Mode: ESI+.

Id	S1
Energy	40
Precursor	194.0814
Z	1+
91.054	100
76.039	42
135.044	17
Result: [M+H]+ of C10H11NO3: Phenylacetylglycine, O=C(O)CNC(=O)Cc1ccccc1. Class: Carboxylic acids and derivatives. It comes off at 256 s.
Chance of each structure for C10H11NO3 [M+H]+: Phenylacetylglycine, O=C(O)CNC(=O)Cc1ccccc1, p=0.93; something else, p=0.07
Peaks: 135.044 C8H7O2+ (C2H5NO lost); 91.054 C7H7+ benzyl/tropylium; 76.039 C2H6NO2+

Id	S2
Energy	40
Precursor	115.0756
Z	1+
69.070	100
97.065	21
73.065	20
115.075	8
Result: Likely formula C6H10O2 ([M+H]+, ion C6H11O2+). Class: Lactones. It comes off at 221 s.
Peaks: 115.075 C6H11O2+ precursor; 97.065 C6H9O+ (H2O lost); 73.065 C4H9O+ (C2H2O lost); 69.070 C5H9+ (CH2O2 lost)

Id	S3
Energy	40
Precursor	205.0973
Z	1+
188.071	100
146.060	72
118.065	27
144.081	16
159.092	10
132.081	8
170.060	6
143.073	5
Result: [M+H]+ of Tryptophan (C11H12N2O2); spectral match. NC(Cc1c[nH]c2ccccc12)C(=O)O Ambiguous: O=C(O)CNCc1c[nH]c2ccccc12 fits too. Belongs to Organoheterocyclic compounds > Indoles and derivatives. It comes off at 197 s.
Peaks: 188.071 C11H10NO2+ (NH3 lost); 170.060 C11H8NO+ (H2O + NH3 lost); 159.092 C10H11N2+ (CH2O2 lost); 146.060 C9H8NO+ (C2H5NO lost); 144.081 C10H10N+ (CH3NO2 lost); 132.081 C9H10N+ (C2H3NO2 lost); 118.065 C8H8N+ (C3H5NO2 lost)

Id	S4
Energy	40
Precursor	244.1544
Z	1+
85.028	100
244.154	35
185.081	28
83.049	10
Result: Lipid CAR 5:1 (C12H22NO4, [M]+), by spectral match. Double-bond position and branching are not determined. Class: acylcarnitine. It comes off at 204 s.
Peaks: 244.154 C12H22NO4+ precursor; 185.081 C9H13O4+ (C3H9N lost); 85.028 C4H5O2+; 83.049 C5H7O+

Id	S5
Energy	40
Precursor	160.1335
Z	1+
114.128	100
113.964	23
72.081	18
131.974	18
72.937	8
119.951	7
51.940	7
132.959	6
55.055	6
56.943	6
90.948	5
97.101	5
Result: Ion formula C8H18NO2+; adduct and structure open. Class: Carboxylic acids and derivatives. It comes off at 278 s.
Peaks: 114.128 C7H16N+ (CH2O2 lost); 97.101 C7H13+ (CH5NO2 lost); 72.081 C4H10N+ (C4H8O2 lost); 55.055 C4H7+

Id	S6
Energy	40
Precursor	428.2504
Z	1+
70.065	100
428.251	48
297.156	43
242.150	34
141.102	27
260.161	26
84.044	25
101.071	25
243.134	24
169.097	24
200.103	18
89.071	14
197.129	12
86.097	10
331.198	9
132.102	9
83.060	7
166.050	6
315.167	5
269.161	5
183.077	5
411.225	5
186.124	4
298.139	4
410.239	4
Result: Likely formula C19H33N5O6 ([M+H]+, ion C19H34N5O6+). Class: Polypeptides. It comes off at 227 s.
Chance of each structure for C19H33N5O6 [M+H]+: CC(C)CC(NC(=O)C(CCC(N)=O)NC(=O)C(C)NC(=O)C1CCCN1)C(=O)O (in silico), p=0.14; CCC(C)C(NC(=O)C(CCC(N)=O)NC(=O)C(C)NC(=O)C1CCCN1)C(=O)O (in silico), p=0.09; something else, p=0.77
Peaks: 428.251 C19H34N5O6+ precursor; 411.225 C19H31N4O6+ (NH3 lost); 410.239 C19H32N5O5+ (H2O lost); 331.198 C14H27N4O5+ (C5H7NO lost); 315.167 C13H23N4O5+; 298.139 C13H20N3O5+; 297.156 C13H21N4O4+; 269.161 C12H21N4O3+; 260.161 C11H22N3O4+; 243.134 C11H19N2O4+; 242.150 C11H20N3O3+; 200.103 C8H14N3O3+; 197.129 C10H17N2O2+; 186.124 C8H16N3O2+; 183.077 C8H11N2O3+; 169.097 C8H13N2O2+; 166.050 C8H8NO3+; 141.102 C7H13N2O+; 132.102 C6H14NO2+; 101.071 C4H9N2O+; 89.071 C3H9N2O+; 86.097 C5H12N+; 84.044 C4H6NO+; 83.060 C4H7N2+; 70.065 C4H8N+

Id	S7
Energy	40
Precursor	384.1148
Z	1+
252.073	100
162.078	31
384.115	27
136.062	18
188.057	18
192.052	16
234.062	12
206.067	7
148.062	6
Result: Neutral formula C14H17N5O8 ([M+H]+); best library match S-N6-succinyladenosine, SMILES O=C(O)CC(Nc1ncnc2c1ncn2C1OC(CO)C(O)C1O)C(=O)O. Belongs to Nucleosides, nucleotides, and analogues / Purine nucleosides. It comes off at 189 s.
Peaks: 384.115 C14H18N5O8+ precursor; 252.073 C9H10N5O4+ from *n1cnc2c(NC(CC(=O)O)C(=O)O)ncnc21; 234.062 C9H8N5O3+; 206.067 C8H8N5O2+; 192.052 C7H6N5O2+; 188.057 C8H6N5O+; 162.078 C7H8N5+; 148.062 C6H6N5+; 136.062 C5H6N5+ protonated adenine

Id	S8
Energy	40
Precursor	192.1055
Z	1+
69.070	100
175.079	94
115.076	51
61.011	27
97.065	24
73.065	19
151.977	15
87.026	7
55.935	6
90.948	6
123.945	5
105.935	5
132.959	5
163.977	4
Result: Ion formula C8H18NO2S+; adduct and structure open. It comes off at 240 s.
Peaks: 175.079 C8H15O2S+ (NH3 lost); 115.076 C6H11O2+ (C2H7NS lost); 97.065 C6H9O+ (C2H9NOS lost); 87.026 C4H7S+; 73.065 C4H9O+; 69.070 C5H9+; 61.011 C2H5S+

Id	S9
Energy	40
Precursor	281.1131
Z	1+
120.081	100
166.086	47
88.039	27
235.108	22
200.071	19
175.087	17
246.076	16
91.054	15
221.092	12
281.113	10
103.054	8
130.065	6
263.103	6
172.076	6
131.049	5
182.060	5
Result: Putatively Asp-Phe (C13H16N2O5, [M+H]+): C(N)(CC(=O)O)C(=O)NC(Cc1ccccc1)C(=O)O Regioisomers cannot be ruled out by MS2. Compound class: Organic acids and derivatives / Carboxylic acids and derivatives. It comes off at 209 s.
Peaks: 281.113 C13H17N2O5+ precursor; 263.103 C13H15N2O4+ (H2O lost); 246.076 C13H12NO4+ (H2O + NH3 lost); 235.108 C12H15N2O3+ (CH2O2 lost); 221.092 C11H13N2O3+ from *C(N)C(=O)NC(Cc1ccccc1)C(=O)O; 200.071 C12H10NO2+ (CH7NO3 lost); 182.060 C12H8NO+ (CH9NO4 lost); 175.087 C10H11N2O+; 172.076 C11H10NO+; 166.086 C9H12NO2+ from *NC(Cc1ccccc1)C(=O)O; 131.049 C9H7O+; 130.065 C9H8N+; 120.081 C8H10N+ phenylalanine immonium; 103.054 C8H7+; 91.054 C7H7+ benzyl/tropylium; 88.039 C3H6NO2+

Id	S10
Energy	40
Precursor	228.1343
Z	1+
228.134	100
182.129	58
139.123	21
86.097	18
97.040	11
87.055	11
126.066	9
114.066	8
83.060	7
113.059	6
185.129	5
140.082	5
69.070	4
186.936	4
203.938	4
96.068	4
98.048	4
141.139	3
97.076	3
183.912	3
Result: Likely formula C10H17N3O3 ([M+H]+, ion C10H18N3O3+). Class: Carboxylic acids and derivatives. It comes off at 252 s.
Peaks: 228.134 C10H18N3O3+ precursor; 185.129 C9H17N2O2+ (HNCO lost); 182.129 C9H16N3O+ (CH2O2 lost); 141.139 C8H17N2+ (C2HNO3 lost); 140.082 C6H10N3O+ (C4H8O2 lost); 139.123 C8H15N2+ (C2H3NO3 lost); 126.066 C5H8N3O+; 114.066 C4H8N3O+; 97.076 C5H9N2+; 97.040 C4H5N2O+; 87.055 C3H7N2O+; 86.097 C5H12N+; 83.060 C4H7N2+; 69.070 C5H9+

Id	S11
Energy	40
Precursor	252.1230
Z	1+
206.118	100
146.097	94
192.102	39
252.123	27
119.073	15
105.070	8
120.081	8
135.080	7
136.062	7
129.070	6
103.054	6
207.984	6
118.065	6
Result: Likely formula C13H17NO4 ([M+H]+, ion C13H18NO4+). Class: Carboxylic acids and derivatives. It comes off at 235 s.
Chance of each structure for C13H17NO4 [M+H]+: COC(=O)C(C)NC(Cc1ccccc1)C(=O)O (in silico), p=0.10; 1-methyl hydrogen 3-phenyl-2(s),2'(s)-iminodipropionate, COC(=O)C(Cc1ccccc1)NC(C)C(=O)O, p=0.08; CC(CC(=O)O)NC(Cc1ccccc1)C(=O)O (in silico), p=0.04; something else, p=0.78
Peaks: 252.123 C13H18NO4+ precursor; 206.118 C12H16NO2+ (CH2O2 lost); 192.102 C11H14NO2+ (C2H4O2 lost); 146.097 C10H12N+; 135.080 C9H11O+; 129.070 C10H9+; 120.081 C8H10N+; 119.073 C8H9N+•; 118.065 C8H8N+; 105.070 C8H9+; 103.054 C8H7+

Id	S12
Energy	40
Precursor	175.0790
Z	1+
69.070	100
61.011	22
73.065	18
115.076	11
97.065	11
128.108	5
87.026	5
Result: Ion formula C8H15O2S+; adduct and structure open. It comes off at 240 s.
Peaks: 115.076 C6H11O2+ (C2H4S lost); 97.065 C6H9O+ (C2H6OS lost); 87.026 C4H7S+ (C4H8O2 lost); 73.065 C4H9O+; 69.070 C5H9+; 61.011 C2H5S+

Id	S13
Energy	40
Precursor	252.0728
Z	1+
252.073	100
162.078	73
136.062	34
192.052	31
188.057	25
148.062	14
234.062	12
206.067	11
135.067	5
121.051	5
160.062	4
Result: Ion formula C9H10N5O4+; adduct and structure open. Class: Carboxylic acids and derivatives. It comes off at 191 s.
Peaks: 252.073 C9H10N5O4+ precursor; 234.062 C9H8N5O3+ (H2O lost); 206.067 C8H8N5O2+ (CH2O2 lost); 192.052 C7H6N5O2+ (C2H4O2 lost); 188.057 C8H6N5O+ (CH2O2 + H2O lost); 162.078 C7H8N5+ (C2H2O4 lost); 160.062 C7H6N5+ (C2H4O4 lost); 148.062 C6H6N5+; 136.062 C5H6N5+; 135.067 C6H7N4+; 121.051 C5H5N4+

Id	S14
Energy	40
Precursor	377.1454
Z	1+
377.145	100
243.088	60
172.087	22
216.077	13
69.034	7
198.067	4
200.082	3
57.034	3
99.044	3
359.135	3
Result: Putatively Riboflavin (C17H20N4O6, [M+H]+): Cc1cc2nc3c(=O)[nH]c(=O)nc-3n(CC(O)C(O)C(O)CO)c2cc1C. (Pteridines and derivatives). It comes off at 261 s.
Peaks: 377.145 C17H21N4O6+ precursor; 359.135 C17H19N4O5+ (H2O lost); 216.077 C11H10N3O2+; 200.082 C11H10N3O+; 198.067 C11H8N3O+; 172.087 C10H10N3+; 99.044 C5H7O2+; 69.034 C4H5O+; 57.034 C3H5O+

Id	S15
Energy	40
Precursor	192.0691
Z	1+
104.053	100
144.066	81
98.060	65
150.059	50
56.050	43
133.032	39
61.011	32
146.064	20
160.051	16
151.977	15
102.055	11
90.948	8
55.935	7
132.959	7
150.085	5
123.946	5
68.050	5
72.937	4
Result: C7H13NO3S, seen as [M+H]+. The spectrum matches N-acetyl-dl-methionine, CSCCC(N=C(C)O)C(=O)O (MSI level 2). Alternative with the same formula: CCCC(=O)NC(CS)C(=O)O. Class: Organic acids and derivatives / Carboxylic acids and derivatives. It comes off at 213 s.
Peaks: 150.059 C5H12NO2S+ (C2H2O lost); 146.064 C6H12NOS+ (CH2O2 lost); 144.066 C6H10NO3+ (CH4S lost); 133.032 C5H9O2S+ (C2H5NO lost); 104.053 C4H10NS+ (C3H4O3 lost); 102.055 C4H8NO2+ (C3H6OS lost); 98.060 C5H8NO+ (C2H6O2S lost); 68.050 C4H6N+; 61.011 C2H5S+; 56.050 C3H6N+

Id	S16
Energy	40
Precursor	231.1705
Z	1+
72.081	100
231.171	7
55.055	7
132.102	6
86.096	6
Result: Likely formula C11H22N2O3 ([M+H]+, ion C11H23N2O3+). Class: Carboxylic acids and derivatives. It comes off at 219 s.
Chance of each structure for C11H22N2O3 [M+H]+: Valylleucine, CC(C)CC(NC(=O)C(N)C(C)C)C(=O)O, p=0.08; ValylIsoleucine, CCC(C)C(NC(=O)C(N)C(C)C)C(=O)O, p=0.05; something else, p=0.87
Peaks: 231.171 C11H23N2O3+ precursor; 132.102 C6H14NO2+ (C5H9NO lost); 86.096 C5H12N+; 72.081 C4H10N+; 55.055 C4H7+

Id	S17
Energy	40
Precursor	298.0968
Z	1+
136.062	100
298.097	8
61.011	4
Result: Level 2: 5'-methylthioadenosine | C11H15N5O3S | [M+H]+ | CSCC1OC(n2cnc3c(N)ncnc32)C(O)C1O No standard was run, so an isomer is possible. Class: Nucleosides, nucleotides, and analogues / 5-deoxyribonucleosides. It comes off at 206 s.
Peaks: 298.097 C11H16N5O3S+ precursor; 136.062 C5H6N5+ protonated adenine; 61.011 C2H5S+

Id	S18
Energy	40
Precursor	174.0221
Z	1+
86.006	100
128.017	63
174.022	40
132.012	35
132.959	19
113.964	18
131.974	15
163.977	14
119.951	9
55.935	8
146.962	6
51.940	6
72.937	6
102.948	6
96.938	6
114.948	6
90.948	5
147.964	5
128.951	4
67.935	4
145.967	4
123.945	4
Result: Ion formula C6H8NO3S+; adduct and structure open. It comes off at 218 s.
Chance of each structure for C6H7NO3S [M+H]+: CC(=O)C1=NC(C(=O)O)CS1 (in silico), p=0.13; 7-oxo-4-thia-1-azabicyclo[3.2.0]heptane-2-carboxylic acid, O=C(O)C1CSC2CC(=O)N21, p=0.09; 7-oxo-3-thia-1-azabicyclo[3.2.0]heptane-2-carboxylic acid, O=C(O)C1SCC2CC(=O)N21, p=0.06; something else, p=0.72
Peaks: 174.022 C6H8NO3S+ precursor; 132.012 C4H6NO2S+ (C2H2O lost); 131.974 C3H2NO3S+ (C3H6 lost); 128.017 C5H6NOS+ (CH2O2 lost); 113.964 C3NO2S+ (C3H8O lost); 86.006 C3H4NS+ (C3H4O3 lost)

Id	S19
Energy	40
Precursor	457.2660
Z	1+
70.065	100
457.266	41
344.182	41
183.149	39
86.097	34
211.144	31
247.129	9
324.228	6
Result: Likely formula C21H36N4O7 ([M+H]+, ion C21H37N4O7+). It comes off at 257 s.
Peaks: 457.266 C21H37N4O7+ precursor; 344.182 C15H26N3O6+; 324.228 C17H30N3O3+; 247.129 C10H19N2O5+; 211.144 C11H19N2O2+; 183.149 C10H19N2O+; 86.097 C5H12N+; 70.065 C4H8N+

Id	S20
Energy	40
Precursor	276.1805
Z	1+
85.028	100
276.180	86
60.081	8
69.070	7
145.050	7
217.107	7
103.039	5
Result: CAR 6:0;O, C13H25NO5, [M+H]+; acylcarnitine by its class-specific fragments. It comes off at 204 s.
Peaks: 276.180 C13H26NO5+ precursor; 217.107 C10H17O5+ (C3H9N lost); 145.050 C6H9O4+; 103.039 C4H7O3+; 85.028 C4H5O2+; 69.070 C5H9+; 60.081 C3H10N+

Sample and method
Species: Mus musculus
MS platform: Thermo Q Exactive HF hybrid Orbitrap
Genotype: wild type
Treatment: cold exposure 4 C
Material: brown adipose tissue
Method: positive mode, BEH C18
Time: 2 days
Dataset: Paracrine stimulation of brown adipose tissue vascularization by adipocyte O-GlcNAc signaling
